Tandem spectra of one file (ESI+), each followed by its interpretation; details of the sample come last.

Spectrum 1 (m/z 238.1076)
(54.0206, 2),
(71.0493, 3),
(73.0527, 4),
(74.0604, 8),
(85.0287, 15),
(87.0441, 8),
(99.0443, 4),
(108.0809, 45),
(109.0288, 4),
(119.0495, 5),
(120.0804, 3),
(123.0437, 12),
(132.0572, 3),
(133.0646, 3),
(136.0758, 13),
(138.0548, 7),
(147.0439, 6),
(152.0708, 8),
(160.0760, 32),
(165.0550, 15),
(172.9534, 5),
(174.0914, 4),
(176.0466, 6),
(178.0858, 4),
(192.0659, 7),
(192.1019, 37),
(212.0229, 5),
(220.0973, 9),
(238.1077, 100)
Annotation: C12H16NO4+; most likely C12H15NO4 as [M+H]+. No structure assigned. Likely class: Carboxylic acids and derivatives. RT 0.4 min.
Candidates, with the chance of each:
3-(4-hydroxyphenyl)-2-(2-oxopropylamino)propanoic acid, CC(=O)CNC(Cc1ccc(O)cc1)C(=O)O as [M+H]+: 0.24
O=C(O)C(Cc1ccc(O)cc1)NCC(O)CO as [M+H-H2O]+: 0.03
not listed: 0.73
Assigned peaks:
71.0493 C4H7O+
74.0604 C3H8NO+
85.0287 C4H5O2+
87.0441 C4H7O2+
99.0443 C5H7O2+
108.0809 C7H10N+
109.0288 C6H5O2+
119.0495 C8H7O+
120.0804 C8H10N+
123.0437 C7H7O2+
133.0646 C9H9O+
136.0758 C8H10NO+
138.0548 C7H8NO2+
147.0439 C9H7O2+ (C3H9NO2 lost)
152.0708 C8H10NO2+ (C4H6O2 lost)
160.0760 C10H10NO+ (C2H6O3 lost)
165.0550 C9H9O3+ (C3H7NO lost)
174.0914 C11H12NO+ (CH2O2 + H2O lost)
176.0466 C10H8O3+•
178.0858 C10H12NO2+ (C2H4O2 lost)
192.0659 C10H10NO3+ (C2H6O lost)
192.1019 C11H14NO2+ (CH2O2 lost)
220.0973 C12H14NO3+ (H2O lost)
238.1077 precursor

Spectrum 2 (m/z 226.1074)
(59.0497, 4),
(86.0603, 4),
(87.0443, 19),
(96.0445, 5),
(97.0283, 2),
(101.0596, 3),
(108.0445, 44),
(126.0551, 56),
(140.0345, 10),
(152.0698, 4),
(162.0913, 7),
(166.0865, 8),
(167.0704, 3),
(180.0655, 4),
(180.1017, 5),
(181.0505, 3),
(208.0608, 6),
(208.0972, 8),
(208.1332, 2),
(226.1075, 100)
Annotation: C11H16NO4+; most likely C11H15NO4 as [M+H]+. No structure assigned. RT 0.5 min.
Assigned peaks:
59.0497 C3H7O+
86.0603 C4H8NO+
87.0443 C4H7O2+
96.0445 C5H6NO+
97.0283 C5H5O2+
101.0596 C5H9O2+
108.0445 C6H6NO+
126.0551 C6H8NO2+
140.0345 C6H6NO3+ (C5H10O lost)
152.0698 C8H10NO2+ (C3H6O2 lost)
162.0913 C10H12NO+ (CH2O2 + H2O lost)
166.0865 C9H12NO2+ (C2H4O2 lost)
167.0704 C9H11O3+ (C2H5NO lost)
180.0655 C9H10NO3+ (C2H6O lost)
180.1017 C10H14NO2+ (CH2O2 lost)
181.0505 C9H9O4+ (C2H7N lost)
208.0972 C11H14NO3+ (H2O lost)
226.1075 precursor

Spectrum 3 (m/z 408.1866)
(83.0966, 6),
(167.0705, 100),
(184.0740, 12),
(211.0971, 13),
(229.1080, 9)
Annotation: C17H30NO10+; most likely C17H26O10 as [M+NH4]+. No structure assigned. RT 0.5 min.
Candidates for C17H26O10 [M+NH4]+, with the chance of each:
Todatriol glucoside, COc1cc(CC(O)COC2OC(CO)C(O)C(O)C2O)cc(O)c1OC: 0.18
COc1cc(CC(O)CO)cc(OC)c1OC1OC(CO)C(O)C(O)C1O: 0.15
not listed: 0.67
Assigned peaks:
167.0705 C9H11O3+
184.0740 C9H12O4+•
211.0971 C11H15O4+
229.1080 C11H17O5+

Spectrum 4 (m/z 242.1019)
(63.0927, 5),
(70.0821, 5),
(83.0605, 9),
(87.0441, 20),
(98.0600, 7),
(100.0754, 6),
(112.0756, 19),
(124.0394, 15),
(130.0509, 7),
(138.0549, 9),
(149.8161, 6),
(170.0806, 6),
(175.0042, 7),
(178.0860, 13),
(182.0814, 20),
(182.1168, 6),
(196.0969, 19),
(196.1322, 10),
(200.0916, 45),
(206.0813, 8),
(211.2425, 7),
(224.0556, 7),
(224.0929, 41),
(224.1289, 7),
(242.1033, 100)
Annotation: Ion formula probably C11H16NO5+. This ion alone may not settle the call. RT 0.6 min.
Assigned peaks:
87.0441 C4H7O2+
98.0600 C5H8NO+
100.0754 C5H10NO+
112.0756 C6H10NO+
124.0394 C6H6NO2+
130.0509 C5H8NO3+
138.0549 C7H8NO2+
170.0806 C8H12NO3+ (C3H4O2 lost)
178.0860 C10H12NO2+ (CH2O2 + H2O lost)
182.0814 C9H12NO3+ (C2H4O2 lost)
196.0969 C10H14NO3+ (CH2O2 lost)
200.0916 C9H14NO4+ (C2H2O lost)
206.0813 C11H12NO3+ (2 H2O lost)
224.0929 C11H14NO4+ (H2O lost)
242.1033 precursor

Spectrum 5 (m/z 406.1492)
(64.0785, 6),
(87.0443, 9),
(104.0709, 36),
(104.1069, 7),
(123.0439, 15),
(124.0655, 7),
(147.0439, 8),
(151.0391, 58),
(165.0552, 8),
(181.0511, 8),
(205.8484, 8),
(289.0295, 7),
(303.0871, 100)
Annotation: C20H24NO8+; most likely C20H23NO8 as [M+H]+. No structure assigned. Likely class: Flavonoids. RT 1.5 min.
Candidates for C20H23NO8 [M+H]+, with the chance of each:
O=C(O)CCCNCc1c(O)cc(O)c2c1OC(c1ccc(O)c(O)c1)C(O)C2 (in silico): 0.20
not listed: 0.80
Assigned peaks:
87.0443 C4H7O2+
104.0709 C4H10NO2+
104.1069 C5H14NO+
123.0439 C7H7O2+
147.0439 C9H7O2+
151.0391 C8H7O3+
165.0552 C9H9O3+
303.0871 C16H15O6+

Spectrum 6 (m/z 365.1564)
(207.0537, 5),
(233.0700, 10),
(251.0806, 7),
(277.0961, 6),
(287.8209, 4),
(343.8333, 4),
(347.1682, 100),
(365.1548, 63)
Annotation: No confident match or formula. RT 2.1 min.

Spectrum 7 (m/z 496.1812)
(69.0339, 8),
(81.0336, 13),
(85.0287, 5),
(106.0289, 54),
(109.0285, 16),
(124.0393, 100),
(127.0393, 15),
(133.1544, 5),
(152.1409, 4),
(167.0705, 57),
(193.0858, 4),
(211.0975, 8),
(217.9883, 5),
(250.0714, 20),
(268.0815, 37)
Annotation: Composition C23H30NO11+; not identified further. RT 2.2 min.
Assigned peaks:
69.0339 C4H5O+
81.0336 C5H5O+
85.0287 C4H5O2+
106.0289 C6H4NO+
109.0285 C6H5O2+
124.0393 C6H6NO2+
127.0393 C6H7O3+
167.0705 C9H11O3+
193.0858 C11H13O3+
211.0975 C11H15O4+
250.0714 C12H12NO5+
268.0815 C12H14NO6+

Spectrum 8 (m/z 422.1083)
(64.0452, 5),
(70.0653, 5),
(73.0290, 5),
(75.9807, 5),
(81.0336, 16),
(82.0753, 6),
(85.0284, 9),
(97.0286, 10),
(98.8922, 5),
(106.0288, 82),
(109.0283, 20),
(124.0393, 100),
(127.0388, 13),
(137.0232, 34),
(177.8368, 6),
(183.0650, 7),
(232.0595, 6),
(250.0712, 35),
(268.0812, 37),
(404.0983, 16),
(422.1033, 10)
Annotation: Composition C19H20NO10+; not identified further. RT 2.4 min.
Assigned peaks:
70.0653 C4H8N+
73.0290 C3H5O2+
81.0336 C5H5O+
85.0284 C4H5O2+
97.0286 C5H5O2+
106.0288 C6H4NO+
109.0283 C6H5O2+
124.0393 C6H6NO2+
127.0388 C6H7O3+
137.0232 C7H5O3+
183.0650 C9H11O4+
250.0712 C12H12NO5+
268.0812 C12H14NO6+
404.0983 C19H18NO9+ (H2O lost)

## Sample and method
Sample origin: Homo sapiens
Acquired on: Q Exactive
Preparation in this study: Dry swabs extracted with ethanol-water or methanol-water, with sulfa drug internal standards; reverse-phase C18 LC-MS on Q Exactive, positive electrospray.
Extract: ethanol-water (1:1)
Material: skin swab
Clinical group: Staphylococcus aureus device infection
Treatment: bacteriophage therapy with antibiotics
Time: day 13
Method: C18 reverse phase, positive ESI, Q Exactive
Study: Bacteriophage
